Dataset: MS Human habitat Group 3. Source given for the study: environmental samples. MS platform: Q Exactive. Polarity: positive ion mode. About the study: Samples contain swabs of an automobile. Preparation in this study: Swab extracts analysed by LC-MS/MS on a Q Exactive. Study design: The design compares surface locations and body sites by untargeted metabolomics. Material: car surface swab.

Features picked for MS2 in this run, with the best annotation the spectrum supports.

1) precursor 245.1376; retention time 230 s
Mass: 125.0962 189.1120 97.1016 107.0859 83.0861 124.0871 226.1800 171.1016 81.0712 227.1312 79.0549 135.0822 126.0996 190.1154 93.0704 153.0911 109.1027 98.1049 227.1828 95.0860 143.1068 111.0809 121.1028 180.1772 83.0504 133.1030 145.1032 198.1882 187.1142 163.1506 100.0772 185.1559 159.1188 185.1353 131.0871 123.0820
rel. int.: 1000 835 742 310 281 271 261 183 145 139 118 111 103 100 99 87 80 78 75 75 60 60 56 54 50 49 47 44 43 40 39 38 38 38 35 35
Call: Not annotated.

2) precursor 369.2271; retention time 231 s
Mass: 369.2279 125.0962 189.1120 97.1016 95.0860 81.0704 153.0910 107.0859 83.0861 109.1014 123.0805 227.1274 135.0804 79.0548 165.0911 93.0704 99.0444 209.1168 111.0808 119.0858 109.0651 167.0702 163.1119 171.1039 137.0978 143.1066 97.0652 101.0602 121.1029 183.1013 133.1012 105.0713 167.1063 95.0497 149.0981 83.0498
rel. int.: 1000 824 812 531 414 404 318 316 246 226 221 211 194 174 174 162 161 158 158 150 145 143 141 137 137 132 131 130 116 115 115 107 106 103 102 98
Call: Composition C20H33O6+; not identified further. Estimated probability 1.00.
Fragment ions: 79.0548: C6H7+; 81.0704: C6H9+; 83.0498: C5H7O+; 83.0861: C6H11+; 93.0704: C7H9+; 95.0497: C6H7O+; 95.0860: C7H11+; 97.0652: C6H9O+; 97.1016: C7H13+; 99.0444: C5H7O2+; 101.0602: C5H9O2+; 107.0859: C8H11+; 109.0651: C7H9O+; 109.1014: C8H13+; 111.0808: C7H11O+; 119.0858: C9H11+; 133.1012: C10H13+; 143.1066: C8H15O2+; 153.0910: C9H13O2+; 163.1119: C11H15O+; 165.0911: C10H13O2+; 167.0702: C9H11O3+; 167.1063: C10H15O2+; 183.1013: C10H15O3+; 189.1120: C9H17O4+; 209.1168: C12H17O3+; 227.1274: C12H19O4+; 369.2279: C20H33O6+ precursor

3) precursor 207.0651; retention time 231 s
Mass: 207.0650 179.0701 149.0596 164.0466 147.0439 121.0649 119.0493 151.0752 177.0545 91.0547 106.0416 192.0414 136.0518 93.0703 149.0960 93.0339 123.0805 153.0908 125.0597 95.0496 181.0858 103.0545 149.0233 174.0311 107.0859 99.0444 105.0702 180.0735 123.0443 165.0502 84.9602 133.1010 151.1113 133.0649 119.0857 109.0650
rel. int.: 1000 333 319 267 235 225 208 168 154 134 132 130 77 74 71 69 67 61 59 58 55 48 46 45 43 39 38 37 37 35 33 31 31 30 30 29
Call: Composition C11H11O4+; not identified further. Estimated probability 1.00.
Fragment ions: 91.0547: C7H7+; 93.0339: C6H5O+; 93.0703: C7H9+; 95.0496: C6H7O+; 99.0444: C5H7O2+; 103.0545: C8H7+; 105.0702: C8H9+; 106.0416: C7H6O+•; 107.0859: C8H11+; 109.0650: C7H9O+; 119.0493: C8H7O+; 119.0857: C9H11+; 121.0649: C8H9O+; 123.0443: C7H7O2+; 125.0597: C7H9O2+; 133.0649: C9H9O+; 136.0518: C8H8O2+•; 147.0439: C9H7O2+; 149.0233: C8H5O3+; 149.0596: C9H9O2+; 151.0752: C9H11O2+; 164.0466: C9H8O3+•; 174.0311: C10H6O3+•; 177.0545: C10H9O3+; 179.0701: C10H11O3+; 192.0414: C10H8O4+•; 207.0650: C11H11O4+ precursor

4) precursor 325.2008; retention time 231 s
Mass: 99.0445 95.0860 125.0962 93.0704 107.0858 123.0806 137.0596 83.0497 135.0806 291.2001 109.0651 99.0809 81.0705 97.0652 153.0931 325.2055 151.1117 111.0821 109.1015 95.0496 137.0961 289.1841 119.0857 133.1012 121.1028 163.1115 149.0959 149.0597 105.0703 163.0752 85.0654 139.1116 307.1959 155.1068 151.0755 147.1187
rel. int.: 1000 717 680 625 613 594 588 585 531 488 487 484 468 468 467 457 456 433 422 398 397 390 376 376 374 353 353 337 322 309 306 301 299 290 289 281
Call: Ion C18H29O5+, likely [M+H]+ of C18H28O5; structure open. Estimated probability 0.88.
Fragment ions: 81.0705: C6H9+; 83.0497: C5H7O+; 85.0654: C5H9O+; 93.0704: C7H9+; 95.0496: C6H7O+; 95.0860: C7H11+; 97.0652: C6H9O+; 99.0445: C5H7O2+; 99.0809: C6H11O+; 105.0703: C8H9+; 107.0858: C8H11+; 109.0651: C7H9O+; 109.1015: C8H13+; 119.0857: C9H11+; 133.1012: C10H13+; 137.0596: C8H9O2+; 137.0961: C9H13O+; 139.1116: C9H15O+; 149.0597: C9H9O2+; 151.0755: C9H11O2+; 151.1117: C10H15O+; 155.1068: C9H15O2+; 163.0752: C10H11O2+; 163.1115: C11H15O+
Ranked candidates for C18H28O5 [M+H]+: Hymeglusin, CC(=CC(=O)O)C=C(C)CC(C)CCCCC1OC(=O)C1CO (0.09); CC12CC3OCCCC3OC1CC1OC3CCCOC3CC1O2 (0.05); something else (0.86)

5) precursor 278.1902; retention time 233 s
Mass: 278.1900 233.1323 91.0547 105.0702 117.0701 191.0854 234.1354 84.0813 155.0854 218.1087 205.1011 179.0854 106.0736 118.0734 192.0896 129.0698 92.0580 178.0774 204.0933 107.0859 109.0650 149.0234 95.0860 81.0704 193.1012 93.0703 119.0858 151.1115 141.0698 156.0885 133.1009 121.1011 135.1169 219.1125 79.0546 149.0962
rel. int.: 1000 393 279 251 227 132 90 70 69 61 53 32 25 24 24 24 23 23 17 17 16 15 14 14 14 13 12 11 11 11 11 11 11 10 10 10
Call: Neutral formula C20H23N ([M+H]+); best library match Amitriptyline, SMILES CN(C)CCC=C1c2ccccc2CCc2ccccc21. Belongs to Dibenzocycloheptenes.
Fragment ions: 84.0813: C5H10N+; 91.0547: C7H7+ benzyl/tropylium; 105.0702: C8H9+; 117.0701: C9H9+; 129.0698: C10H9+; 141.0698: C11H9+; 155.0854: C12H11+; 179.0854: C14H11+; 191.0854: C15H11+; 193.1012: C15H13+; 205.1011: C16H13+ from *C=C1c2ccccc2CCc2ccccc21; 218.1087: C17H14+•; 233.1323: C18H17+; 278.1900: C20H24N+ precursor

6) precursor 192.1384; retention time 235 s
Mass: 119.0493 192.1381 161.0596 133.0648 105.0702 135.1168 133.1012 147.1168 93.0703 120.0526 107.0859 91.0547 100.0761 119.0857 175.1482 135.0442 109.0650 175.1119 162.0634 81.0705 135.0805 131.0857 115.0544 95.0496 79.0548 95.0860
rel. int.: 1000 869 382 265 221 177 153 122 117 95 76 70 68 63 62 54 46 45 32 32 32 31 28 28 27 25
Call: Composition C12H18NO+; not identified further. Estimated probability 1.00.
Fragment ions: 91.0547: C7H7+; 93.0703: C7H9+; 100.0761: C5H10NO+; 105.0702: C8H9+; 107.0859: C8H11+; 109.0650: C7H9O+; 119.0493: C8H7O+; 119.0857: C9H11+; 133.0648: C9H9O+; 133.1012: C10H13+; 135.1168: C10H15+; 147.1168: C11H15+; 175.1119: C12H15O+; 192.1381: C12H18NO+ precursor

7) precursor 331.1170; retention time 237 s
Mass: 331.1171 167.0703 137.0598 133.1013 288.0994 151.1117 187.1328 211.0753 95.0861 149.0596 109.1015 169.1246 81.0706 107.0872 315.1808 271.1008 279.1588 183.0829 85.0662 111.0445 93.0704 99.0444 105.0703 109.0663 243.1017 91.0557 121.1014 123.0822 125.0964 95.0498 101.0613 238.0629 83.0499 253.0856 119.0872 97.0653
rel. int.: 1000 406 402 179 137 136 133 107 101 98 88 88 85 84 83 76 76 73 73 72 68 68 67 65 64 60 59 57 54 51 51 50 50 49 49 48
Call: Ion C18H19O6+, likely [M+H]+ of C18H18O6; structure open. Estimated probability 0.82.
Fragment ions: 81.0706: C6H9+; 83.0499: C5H7O+; 93.0704: C7H9+; 95.0498: C6H7O+; 95.0861: C7H11+; 97.0653: C6H9O+; 99.0444: C5H7O2+; 105.0703: C8H9+; 109.1015: C8H13+; 111.0445: C6H7O2+; 133.1013: C10H13+; 137.0598: C8H9O2+; 149.0596: C9H9O2+; 151.1117: C10H15O+; 167.0703: C9H11O3+; 211.0753: C14H11O2+; 238.0629: C15H10O3+•; 243.1017: C15H15O3+; 253.0856: C16H13O3+; 288.0994: C16H16O5+•; 331.1171: C18H19O6+ precursor

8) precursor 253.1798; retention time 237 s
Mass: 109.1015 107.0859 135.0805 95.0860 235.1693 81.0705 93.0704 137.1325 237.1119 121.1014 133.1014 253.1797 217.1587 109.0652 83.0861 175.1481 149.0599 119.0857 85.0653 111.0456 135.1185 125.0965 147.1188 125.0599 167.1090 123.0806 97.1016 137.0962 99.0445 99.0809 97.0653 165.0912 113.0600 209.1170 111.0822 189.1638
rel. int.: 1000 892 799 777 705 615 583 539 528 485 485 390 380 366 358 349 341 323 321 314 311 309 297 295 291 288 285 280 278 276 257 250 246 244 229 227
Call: Ion C15H25O3+, likely [M+H]+ of C15H24O3; structure open. Estimated probability 0.94.
Fragment ions: 81.0705: C6H9+; 83.0861: C6H11+; 85.0653: C5H9O+; 93.0704: C7H9+; 95.0860: C7H11+; 97.0653: C6H9O+; 97.1016: C7H13+; 99.0445: C5H7O2+; 99.0809: C6H11O+; 107.0859: C8H11+; 109.0652: C7H9O+; 109.1015: C8H13+; 113.0600: C6H9O2+; 119.0857: C9H11+; 125.0599: C7H9O2+; 133.1014: C10H13+; 137.0962: C9H13O+; 137.1325: C10H17+; 165.0912: C10H13O2+; 175.1481: C13H19+; 189.1638: C14H21+; 209.1170: C12H17O3+; 217.1587: C15H21O+; 235.1693: C15H23O2+; 253.1797: C15H25O3+ precursor

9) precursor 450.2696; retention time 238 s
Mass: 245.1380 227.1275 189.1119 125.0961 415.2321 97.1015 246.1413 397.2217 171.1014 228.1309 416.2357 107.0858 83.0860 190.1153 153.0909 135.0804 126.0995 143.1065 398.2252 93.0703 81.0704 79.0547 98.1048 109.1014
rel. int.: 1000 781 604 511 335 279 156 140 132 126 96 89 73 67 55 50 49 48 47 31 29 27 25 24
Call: Tentative composition C21H40NO9+.
Fragment ions: 83.0860: C6H11+; 97.1015: C7H13+; 107.0858: C8H11+; 143.1065: C8H15O2+; 153.0909: C9H13O2+; 171.1014: C9H15O3+; 189.1119: C9H17O4+; 227.1275: C12H19O4+; 245.1380: C12H21O5+; 397.2217: C21H33O7+; 415.2321: C21H35O8+

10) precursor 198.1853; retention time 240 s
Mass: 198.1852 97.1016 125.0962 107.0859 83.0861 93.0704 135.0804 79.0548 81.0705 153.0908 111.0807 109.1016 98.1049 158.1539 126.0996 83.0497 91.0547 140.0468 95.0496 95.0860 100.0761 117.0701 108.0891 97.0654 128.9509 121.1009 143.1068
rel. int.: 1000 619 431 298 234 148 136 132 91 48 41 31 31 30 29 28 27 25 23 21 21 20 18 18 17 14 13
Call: Composition C12H24NO+; not identified further. Estimated probability 0.99.
Fragment ions: 79.0548: C6H7+; 81.0705: C6H9+; 83.0497: C5H7O+; 83.0861: C6H11+; 91.0547: C7H7+; 93.0704: C7H9+; 97.1016: C7H13+; 107.0859: C8H11+; 109.1016: C8H13+; 111.0807: C7H11O+; 158.1539: C9H20NO+; 198.1852: C12H24NO+ precursor

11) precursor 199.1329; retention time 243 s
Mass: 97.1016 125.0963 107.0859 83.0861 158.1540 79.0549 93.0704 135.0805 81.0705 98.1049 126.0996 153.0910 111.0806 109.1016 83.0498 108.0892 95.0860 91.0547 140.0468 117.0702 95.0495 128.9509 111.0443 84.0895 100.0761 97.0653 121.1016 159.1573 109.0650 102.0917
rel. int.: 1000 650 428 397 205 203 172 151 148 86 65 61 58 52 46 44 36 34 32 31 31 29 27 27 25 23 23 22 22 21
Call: Composition C11H19O3+; not identified further. Estimated probability 1.00.
Fragment ions: 79.0549: C6H7+; 81.0705: C6H9+; 83.0498: C5H7O+; 83.0861: C6H11+; 93.0704: C7H9+; 97.1016: C7H13+; 107.0859: C8H11+; 109.1016: C8H13+; 111.0806: C7H11O+; 153.0910: C9H13O2+
Ranked candidates for C11H20O4 [M+H-H2O]+: azelaic acid monoethyl ester, CCOC(=O)CCCCCCCC(=O)O (0.30); something else (0.70)

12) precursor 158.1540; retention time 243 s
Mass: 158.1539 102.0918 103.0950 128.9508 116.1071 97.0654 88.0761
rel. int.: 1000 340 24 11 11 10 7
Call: Ion C9H20NO+, likely [M+H]+ of C9H19NO; structure open. Estimated probability 0.94.
Fragment ions: 102.0918: C5H12NO+; 158.1539: C9H20NO+ precursor

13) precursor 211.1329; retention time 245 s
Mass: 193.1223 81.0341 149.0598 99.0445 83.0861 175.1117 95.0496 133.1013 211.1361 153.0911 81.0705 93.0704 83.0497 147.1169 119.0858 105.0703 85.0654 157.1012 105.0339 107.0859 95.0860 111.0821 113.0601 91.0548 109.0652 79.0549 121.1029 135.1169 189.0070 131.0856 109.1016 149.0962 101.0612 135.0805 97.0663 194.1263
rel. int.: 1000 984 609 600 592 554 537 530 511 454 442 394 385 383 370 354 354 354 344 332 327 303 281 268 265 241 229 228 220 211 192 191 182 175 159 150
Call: Unassigned.

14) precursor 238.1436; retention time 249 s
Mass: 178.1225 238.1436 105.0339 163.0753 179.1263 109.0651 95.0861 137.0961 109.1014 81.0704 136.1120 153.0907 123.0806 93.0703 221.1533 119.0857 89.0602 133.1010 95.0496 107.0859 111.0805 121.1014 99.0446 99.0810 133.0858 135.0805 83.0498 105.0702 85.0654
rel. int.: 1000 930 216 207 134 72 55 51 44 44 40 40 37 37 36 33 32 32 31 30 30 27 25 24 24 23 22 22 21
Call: Composition C13H20NO3+; not identified further. Estimated probability 1.00.
Fragment ions: 81.0704: C6H9+; 95.0861: C7H11+; 105.0339: C7H5O+; 109.0651: C7H9O+; 109.1014: C8H13+; 136.1120: C9H14N+; 137.0961: C9H13O+; 163.0753: C10H11O2+; 178.1225: C11H16NO+; 238.1436: C13H20NO3+ precursor

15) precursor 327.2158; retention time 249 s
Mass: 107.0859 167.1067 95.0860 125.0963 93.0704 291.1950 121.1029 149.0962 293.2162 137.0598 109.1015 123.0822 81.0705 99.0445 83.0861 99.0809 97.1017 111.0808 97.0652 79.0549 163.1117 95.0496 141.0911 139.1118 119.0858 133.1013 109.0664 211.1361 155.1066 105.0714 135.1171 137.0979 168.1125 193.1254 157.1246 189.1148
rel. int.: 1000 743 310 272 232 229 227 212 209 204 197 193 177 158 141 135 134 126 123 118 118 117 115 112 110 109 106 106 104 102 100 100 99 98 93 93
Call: Ion C18H31O5+, likely [M+H]+ of C18H30O5; structure open. Estimated probability 0.93.
Fragment ions: 79.0549: C6H7+; 81.0705: C6H9+; 83.0861: C6H11+; 93.0704: C7H9+; 95.0496: C6H7O+; 95.0860: C7H11+; 97.0652: C6H9O+; 97.1017: C7H13+; 99.0445: C5H7O2+; 99.0809: C6H11O+; 107.0859: C8H11+; 109.1015: C8H13+; 111.0808: C7H11O+; 119.0858: C9H11+; 133.1013: C10H13+; 135.1171: C10H15+; 137.0598: C8H9O2+; 139.1118: C9H15O+; 141.0911: C8H13O2+; 155.1066: C9H15O2+; 163.1117: C11H15O+; 167.1067: C10H15O2+; 291.1950: C18H27O3+

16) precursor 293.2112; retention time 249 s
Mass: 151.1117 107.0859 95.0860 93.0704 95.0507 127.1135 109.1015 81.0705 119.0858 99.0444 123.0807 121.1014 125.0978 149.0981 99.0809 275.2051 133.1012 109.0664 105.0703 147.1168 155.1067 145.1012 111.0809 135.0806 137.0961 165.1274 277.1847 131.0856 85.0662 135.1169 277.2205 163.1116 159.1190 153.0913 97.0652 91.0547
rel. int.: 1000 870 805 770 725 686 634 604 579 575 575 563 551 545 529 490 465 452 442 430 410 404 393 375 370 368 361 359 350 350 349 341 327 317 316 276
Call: Unassigned.

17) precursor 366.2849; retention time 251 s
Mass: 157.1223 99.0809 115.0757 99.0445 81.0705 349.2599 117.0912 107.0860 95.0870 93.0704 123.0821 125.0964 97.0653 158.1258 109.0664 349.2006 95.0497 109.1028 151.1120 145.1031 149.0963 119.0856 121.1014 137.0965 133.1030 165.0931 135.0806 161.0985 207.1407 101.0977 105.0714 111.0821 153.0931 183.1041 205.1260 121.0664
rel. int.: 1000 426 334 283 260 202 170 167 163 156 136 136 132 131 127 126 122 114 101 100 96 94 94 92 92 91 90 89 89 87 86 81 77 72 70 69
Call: Ion C18H40NO6+, likely [M+NH4]+ of C18H36O6; structure open. Estimated probability 0.90.
Fragment ions: 81.0705: C6H9+; 93.0704: C7H9+; 95.0497: C6H7O+; 97.0653: C6H9O+; 99.0445: C5H7O2+; 99.0809: C6H11O+; 107.0860: C8H11+; 115.0757: C6H11O2+; 117.0912: C6H13O2+; 119.0856: C9H11+; 137.0965: C9H13O+; 151.1120: C10H15O+; 157.1223: C9H17O2+; 349.2599: C18H37O6+
Ranked candidates for C18H36O6 [M+NH4]+: CC1COC(C)COC(C)COC(C)COC(C)COC(C)CO1 (0.07); 1,5,9,13,17,21-hexaoxacyclotetracosane, C1COCCCOCCCOCCCOCCCOCCCOC1 (0.04); C=CCOCC(C)OCC(C)OCC(C)OCC(C)OCC(C)O (0.04); something else (0.85)

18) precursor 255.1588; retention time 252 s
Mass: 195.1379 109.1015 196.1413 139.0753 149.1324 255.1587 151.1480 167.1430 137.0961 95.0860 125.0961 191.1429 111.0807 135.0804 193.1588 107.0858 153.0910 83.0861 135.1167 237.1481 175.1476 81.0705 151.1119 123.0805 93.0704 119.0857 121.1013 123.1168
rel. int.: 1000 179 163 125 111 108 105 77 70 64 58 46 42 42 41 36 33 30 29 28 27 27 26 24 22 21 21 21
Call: Composition C14H23O4+; not identified further. Estimated probability 0.99.
Fragment ions: 95.0860: C7H11+; 109.1015: C8H13+; 111.0807: C7H11O+; 137.0961: C9H13O+; 139.0753: C8H11O2+; 149.1324: C11H17+; 151.1480: C11H19+; 167.1430: C11H19O+; 191.1429: C13H19O+; 193.1588: C13H21O+; 195.1379: C12H19O2+; 255.1587: C14H23O4+ precursor
